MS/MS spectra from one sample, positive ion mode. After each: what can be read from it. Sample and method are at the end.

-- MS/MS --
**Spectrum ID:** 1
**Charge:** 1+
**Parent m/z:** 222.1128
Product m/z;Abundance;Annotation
58.0657;57.2;C3H8N+
60.0812;7.0;C3H10N+
91.0543;21.0;C7H7+
93.0700;24.3;C7H9+
101.0599;8.2;C5H9O2+
119.0493;53.6;C8H7O+
121.0650;17.1;C8H9O+
135.0441;12.4;C8H7O2+
137.9644;6.3;
141.9586;7.2;
149.0235;7.0;C8H5O3+
155.9749;10.9;
163.0390;14.6;C9H7O3+
165.0548;24.5;C9H9O3+
177.9565;6.4;
178.1229;47.1;C11H16NO+
200.9726;14.2;
222.1128;100.0;C12H16NO3+ precursor
Call: Composition C12H16NO3+; not identified further. (p = 1.00). RT = 0.2 min

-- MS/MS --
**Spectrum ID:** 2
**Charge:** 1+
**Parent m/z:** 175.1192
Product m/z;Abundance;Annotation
60.0561;74.1;
70.0655;100.0;C4H8N+
71.0688;3.8;
72.0811;8.6;C4H10N+
98.0601;2.3;
112.0870;7.9;C5H10N3+
113.0710;9.1;C5H9N2O+
114.0551;2.1;
115.0867;5.5;C5H11N2O+
116.0707;67.6;C5H10NO2+ from *CCCC(N)C(=O)O
117.0740;4.2;
130.0976;23.9;C5H12N3O+
157.1086;5.3;C6H13N4O+
158.0926;22.6;C6H12N3O2+
159.0766;14.1;
175.1191;82.0;C6H15N4O2+ precursor
Call: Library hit: Arginine; C6H14N4O2; [M+H]+; N=C(N)NCCCC(N)C(=O)O. RT = 0.3 min

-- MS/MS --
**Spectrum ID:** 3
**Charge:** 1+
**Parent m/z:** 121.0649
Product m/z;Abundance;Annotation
56.0500;12.6;
58.0657;3.6;
59.0735;4.8;
61.0401;3.2;
72.0811;1.9;
74.0604;25.2;
75.0637;1.5;
77.0388;1.5;
91.0543;22.9;C7H7+
92.0576;1.6;
93.0449;1.7;
93.0700;41.7;C7H9+
94.0734;3.1;
95.0493;12.5;C6H7O+
102.0551;6.0;
103.0544;27.8;C8H7+
104.0577;2.1;
121.0649;100.0;C8H9O+ precursor
Call: Composition C8H9O+; not identified further. (p = 0.95). RT = 0.3 min

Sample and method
Sample origin: Mus musculus
Acquired on: Q Exactive
Preparation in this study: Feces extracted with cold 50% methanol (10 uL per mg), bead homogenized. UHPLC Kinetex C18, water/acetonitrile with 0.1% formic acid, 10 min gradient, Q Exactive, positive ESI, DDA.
Material: feces
Method: C18 positive mode DDA Q Exactive
Data set: Maternal Infant Mouse Antibiotics
